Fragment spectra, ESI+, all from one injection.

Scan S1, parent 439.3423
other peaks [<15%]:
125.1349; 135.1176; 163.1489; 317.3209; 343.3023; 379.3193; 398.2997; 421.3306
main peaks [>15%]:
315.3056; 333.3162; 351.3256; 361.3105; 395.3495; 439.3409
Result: Peaks explained: 361.3105 C24H41O2+, 351.3256 C23H43O2+, 333.3162 C23H41O+, 315.3056 C23H39+. Composition C26H47O5+; not identified further. (p = 0.93). It comes off at 3.9 min.

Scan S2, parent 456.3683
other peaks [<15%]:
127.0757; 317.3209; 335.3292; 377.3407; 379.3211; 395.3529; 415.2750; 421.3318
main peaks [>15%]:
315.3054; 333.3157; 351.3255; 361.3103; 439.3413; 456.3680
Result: Likely formula C26H46O5 ([M+NH4]+, ion C26H50NO5+). Class: Fatty Acyls. (p = 0.99). It comes off at 3.9 min.
Candidates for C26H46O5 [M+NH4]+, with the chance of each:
  CCCCCCCCCCCCCCCCCC=C1CC(CO)(COC(C)=O)OC1=O (0.46)
  something else (0.54)

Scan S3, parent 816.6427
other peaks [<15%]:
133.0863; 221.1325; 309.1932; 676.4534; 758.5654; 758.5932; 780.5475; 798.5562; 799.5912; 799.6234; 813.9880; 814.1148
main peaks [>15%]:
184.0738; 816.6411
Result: Fragments are those of a phosphatidylcholine. Mass fits PC 38:1, C46H90NO8P, as [M+H]+. Only the total of carbons and double bonds is known. It comes off at 3.9 min.

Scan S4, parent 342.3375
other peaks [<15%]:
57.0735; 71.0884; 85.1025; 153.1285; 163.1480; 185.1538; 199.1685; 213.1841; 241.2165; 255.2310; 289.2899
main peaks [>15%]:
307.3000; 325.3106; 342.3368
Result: Main product ions: 325.3106 C21H41O2+, 307.3000 C21H39O+, 289.2899 C21H37+. Composition C21H44NO2+; not identified further. (p = 0.99). It comes off at 4.0 min.
Candidates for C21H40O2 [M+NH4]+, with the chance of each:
  10-[(1R,2S)-2-octylcyclopropyl]decanoic acid, CCCCCCCCC1CC1CCCCCCCCCC(=O)O (0.10)
  something else (0.90)

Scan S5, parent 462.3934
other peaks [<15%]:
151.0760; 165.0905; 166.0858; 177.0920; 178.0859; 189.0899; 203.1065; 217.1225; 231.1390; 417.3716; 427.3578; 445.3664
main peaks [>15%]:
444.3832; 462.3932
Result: Tentative composition C29H52NO3+. (p = 0.67). It comes off at 4.0 min.

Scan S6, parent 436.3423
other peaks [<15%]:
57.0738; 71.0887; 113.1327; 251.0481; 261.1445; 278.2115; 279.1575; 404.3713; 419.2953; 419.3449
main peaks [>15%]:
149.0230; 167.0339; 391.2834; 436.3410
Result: Peaks explained: 391.2834 C24H39O4+, 167.0339 C8H7O4+, 149.0230 C8H5O3+, 113.1327 C8H17+. Likely formula C26H42O4 ([M+NH4]+, ion C26H46NO4+). Class: Benzene and substituted derivatives. (p = 0.94). It comes off at 4.0 min.

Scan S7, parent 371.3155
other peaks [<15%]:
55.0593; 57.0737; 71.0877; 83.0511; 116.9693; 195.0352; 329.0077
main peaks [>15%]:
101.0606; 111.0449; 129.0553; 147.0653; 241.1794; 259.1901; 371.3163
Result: Main product ions: 259.1901 C14H27O4+, 147.0653 C6H11O4+, 129.0553 C6H9O3+, 111.0449 C6H7O2+. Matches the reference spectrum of Di(2-ethylhexyl) adipate. Formula C22H42O4, ion [M+H]+, structure C(=O)(CCCCC(=O)OCC(CC)CCCC)OCC(CC)CCCC. It comes off at 4.1 min.

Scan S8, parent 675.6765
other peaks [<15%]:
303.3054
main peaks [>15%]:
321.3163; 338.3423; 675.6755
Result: Composition C44H87N2O2+; not identified further. Class: Fatty Acyls. (p = 0.98). It comes off at 4.4 min.

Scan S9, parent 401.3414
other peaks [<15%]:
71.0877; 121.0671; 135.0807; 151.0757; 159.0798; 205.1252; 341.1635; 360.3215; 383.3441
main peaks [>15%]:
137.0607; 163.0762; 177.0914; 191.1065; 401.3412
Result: Fragment formulas: 191.1065 C12H15O2+, 177.0914 C11H13O2+, 163.0762 C10H11O2+, 151.0757 C9H11O2+, 137.0607 C8H9O2+, 135.0807 C9H11O+. Composition C27H45O2+; not identified further. (p = 0.99). It comes off at 4.4 min.

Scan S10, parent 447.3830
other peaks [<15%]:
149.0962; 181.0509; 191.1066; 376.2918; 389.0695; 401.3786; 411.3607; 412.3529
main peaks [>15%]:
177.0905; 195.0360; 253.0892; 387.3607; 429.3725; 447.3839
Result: Main product ions: 429.3725 C29H49O2+, 411.3607 C29H47O+, 401.3786 C28H49O+, 387.3607 C27H47O+, 191.1066 C12H15O2+, 177.0905 C11H13O2+. Likely formula C29H50O3 ([M+H]+, ion C29H51O3+). (p = 0.87). It comes off at 4.4 min.
Candidates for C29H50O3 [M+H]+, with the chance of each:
  Tocopherylquinone, CC1=C(C)C(=O)C(CCC(C)(O)CCCC(C)CCCC(C)CCCC(C)C)=C(C)C1=O (0.30)
  CC1=C(C)C(=O)C2(CCC(C)CCCC(C)CCCC(C)CCCC(C)C)OC2(C)C1=O (0.14)
  CC1=C(C)C2(O)OC(C)(CCCC(C)CCCC(C)CCCC(C)C)CCC2=C(C)C1=O (0.11)
  CC1=C(C)C2=C(CCC(C)(CCCC(C)CCCC(C)CCCC(C)C)O2)C(C)(O)C1=O (0.10)
  CCCCCCCCCCCCCCCCC1(C)CCC2=C(C)C(=O)C(C)=C(C)C2(O)O1 (0.09)
  something else (0.26)

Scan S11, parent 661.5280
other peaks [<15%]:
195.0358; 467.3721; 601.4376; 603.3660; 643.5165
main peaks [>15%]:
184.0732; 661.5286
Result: sphingomyelin; SM 31:1;O2; C36H73N2O6P; [M+H]+. It comes off at 4.7 min.

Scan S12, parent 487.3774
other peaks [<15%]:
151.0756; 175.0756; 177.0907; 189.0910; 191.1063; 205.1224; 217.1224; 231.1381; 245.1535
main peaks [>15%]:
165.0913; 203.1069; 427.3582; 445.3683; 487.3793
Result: Main product ions: 445.3683 C29H49O3+, 427.3582 C29H47O2+, 203.1069 C13H15O2+, 165.0913 C10H13O2+. Composition C31H51O4+; not identified further. Class: Prenol lipids. (p = 1.00). It comes off at 4.7 min.

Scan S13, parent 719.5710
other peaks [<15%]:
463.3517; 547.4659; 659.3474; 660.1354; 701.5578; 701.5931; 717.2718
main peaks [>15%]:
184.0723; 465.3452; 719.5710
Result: Likely formula C39H79N2O7P ([M+H]+, ion C39H80N2O7P+). (p = 0.91). It comes off at 4.7 min.

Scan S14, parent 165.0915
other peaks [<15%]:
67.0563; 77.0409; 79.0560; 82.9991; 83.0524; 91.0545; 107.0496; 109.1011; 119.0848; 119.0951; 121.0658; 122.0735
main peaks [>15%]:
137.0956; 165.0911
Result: Peaks explained: 137.0956 C9H13O+, 121.0658 C8H9O+, 119.0848 C9H11+, 109.1011 C8H13+, 107.0496 C7H7O+, 91.0545 C7H7+. Composition C10H13O2+; not identified further. (p = 1.00). It comes off at 4.8 min.

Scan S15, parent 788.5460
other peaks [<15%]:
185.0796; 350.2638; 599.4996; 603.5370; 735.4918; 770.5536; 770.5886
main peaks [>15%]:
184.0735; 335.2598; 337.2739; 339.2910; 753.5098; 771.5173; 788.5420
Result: Composition C42H79NO10P+; not identified further. Class: Glycerophospholipids. (p = 0.97). It comes off at 4.8 min.

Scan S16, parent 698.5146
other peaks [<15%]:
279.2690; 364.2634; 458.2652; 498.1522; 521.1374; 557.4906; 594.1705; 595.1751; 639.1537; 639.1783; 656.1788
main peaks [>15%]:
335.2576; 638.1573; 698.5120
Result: Not annotated. It comes off at 4.8 min.

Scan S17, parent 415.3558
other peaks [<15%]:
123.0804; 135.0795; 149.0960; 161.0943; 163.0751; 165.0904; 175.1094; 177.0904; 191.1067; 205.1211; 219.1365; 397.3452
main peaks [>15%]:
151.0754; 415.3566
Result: Composition C28H47O2+; not identified further. (p = 0.99). It comes off at 4.8 min.

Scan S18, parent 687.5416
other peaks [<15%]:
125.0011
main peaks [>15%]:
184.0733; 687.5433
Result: Fragments are those of a sphingomyelin. Mass fits SM 33:2;O2, C38H75N2O6P, as [M+H]+. It comes off at 4.9 min.

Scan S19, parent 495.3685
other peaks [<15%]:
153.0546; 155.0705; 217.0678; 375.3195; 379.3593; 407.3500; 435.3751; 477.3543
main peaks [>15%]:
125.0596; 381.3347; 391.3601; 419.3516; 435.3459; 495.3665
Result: Tentative composition C29H51O6+. (p = 0.56). It comes off at 4.9 min.

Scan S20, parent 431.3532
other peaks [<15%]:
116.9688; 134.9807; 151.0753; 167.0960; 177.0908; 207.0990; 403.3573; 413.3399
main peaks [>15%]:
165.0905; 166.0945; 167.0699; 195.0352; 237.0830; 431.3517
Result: No confident match or formula. It comes off at 4.9 min.

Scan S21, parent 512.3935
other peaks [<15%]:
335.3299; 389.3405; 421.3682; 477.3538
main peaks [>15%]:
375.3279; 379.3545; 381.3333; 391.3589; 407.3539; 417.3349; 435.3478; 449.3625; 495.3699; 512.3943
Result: Main product ions: 495.3699 C29H51O6+, 449.3625 C28H49O4+, 435.3478 C27H47O4+, 417.3349 C27H45O3+, 407.3539 C26H47O3+, 391.3589 C26H47O2+. Likely formula C29H50O6 ([M+NH4]+, ion C29H54NO6+). (p = 0.93). It comes off at 5.0 min.

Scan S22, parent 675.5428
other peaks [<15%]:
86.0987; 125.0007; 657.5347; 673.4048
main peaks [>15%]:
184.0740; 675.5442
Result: Assigned ions: 657.5347 C37H74N2O5P+, 184.0740 C5H15NO4P+, 125.0007 C2H6O4P+. sphingomyelin; SM 32:1;O2; C37H75N2O6P; [M+H]+. It comes off at 5.0 min.

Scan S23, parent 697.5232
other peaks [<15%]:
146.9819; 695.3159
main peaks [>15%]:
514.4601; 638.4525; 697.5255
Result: [M+Na]+ of SM 32:1;O2, C37H75N2O6P. (p = 0.96). It comes off at 5.0 min.

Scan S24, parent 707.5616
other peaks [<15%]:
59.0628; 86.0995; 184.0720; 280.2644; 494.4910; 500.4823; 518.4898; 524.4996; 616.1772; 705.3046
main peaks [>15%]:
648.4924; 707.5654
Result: Unassigned. It comes off at 5.2 min.

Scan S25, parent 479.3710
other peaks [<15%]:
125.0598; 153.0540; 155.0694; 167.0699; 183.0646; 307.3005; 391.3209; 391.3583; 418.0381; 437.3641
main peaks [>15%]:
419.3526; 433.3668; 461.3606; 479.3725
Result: Main product ions: 461.3606 C29H49O4+, 433.3668 C28H49O3+, 419.3526 C27H47O3+. Likely formula C29H50O5 ([M+H]+, ion C29H51O5+). (p = 0.80). It comes off at 5.3 min.

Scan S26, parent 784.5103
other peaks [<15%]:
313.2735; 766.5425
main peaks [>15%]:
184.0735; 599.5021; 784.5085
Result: Fragment formulas: 599.5021 C39H67O4+, 313.2735 C19H37O3+. phosphatidylserine; PS 36:4; C42H74NO10P; [M+H]+. It comes off at 5.3 min.

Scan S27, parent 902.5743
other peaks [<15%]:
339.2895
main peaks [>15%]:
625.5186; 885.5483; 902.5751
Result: Peaks explained: 885.5483 C47H82O13P+, 339.2895 C21H39O3+. Likely formula C47H81O13P ([M+NH4]+, ion C47H85NO13P+). (p = 1.00). It comes off at 5.3 min.

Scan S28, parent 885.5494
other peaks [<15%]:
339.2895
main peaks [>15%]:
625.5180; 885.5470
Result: Likely formula C47H81O13P ([M+H]+, ion C47H82O13P+). Class: Glycerophospholipids. (p = 0.97). It comes off at 5.4 min.

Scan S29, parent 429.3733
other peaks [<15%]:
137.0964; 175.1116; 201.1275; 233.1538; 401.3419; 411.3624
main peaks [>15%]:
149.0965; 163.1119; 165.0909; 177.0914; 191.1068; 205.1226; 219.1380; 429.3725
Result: Composition C29H49O2+; not identified further. (p = 0.99). It comes off at 5.4 min.

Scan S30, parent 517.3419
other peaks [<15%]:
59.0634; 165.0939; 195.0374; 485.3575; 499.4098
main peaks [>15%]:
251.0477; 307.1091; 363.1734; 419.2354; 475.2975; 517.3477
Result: Tentative composition C31H50O4P+. (p = 0.59). It comes off at 5.4 min.
Candidates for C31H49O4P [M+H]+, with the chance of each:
  CC(C)OP(=O)(Oc1ccc(C(C)(C)C)cc1C(C)(C)C)Oc1ccc(C(C)(C)C)cc1C(C)(C)C (in silico) (0.12)
  something else (0.88)

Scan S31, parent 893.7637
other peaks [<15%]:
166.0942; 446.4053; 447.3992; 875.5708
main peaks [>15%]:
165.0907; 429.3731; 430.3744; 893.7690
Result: Composition C58H101O6+; not identified further. (p = 0.95). It comes off at 5.4 min.

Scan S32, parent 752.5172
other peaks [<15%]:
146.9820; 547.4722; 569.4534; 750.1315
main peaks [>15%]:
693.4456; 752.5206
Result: Likely formula C40H76NO8P ([M+Na]+, ion C40H76NNaO8P+). Class: Glycerophospholipids. (p = 0.98). It comes off at 5.5 min.

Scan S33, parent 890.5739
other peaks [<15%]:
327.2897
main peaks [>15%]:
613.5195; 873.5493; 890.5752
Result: Likely formula C46H81O13P ([M+NH4]+, ion C46H85NO13P+). Class: Glycerophospholipids. (p = 0.99). It comes off at 5.6 min.

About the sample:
Organism: Homo sapiens
Method: QTOF positive mode
Material: white subcutaneous adipose tissue
Title: Metabolomics Workbench ST000662 - GNPS - Lipidomics of hormone-sensitive lipase variants
Keywords: Metabolomics Workbench, ST000662, MS analysis
MassIVE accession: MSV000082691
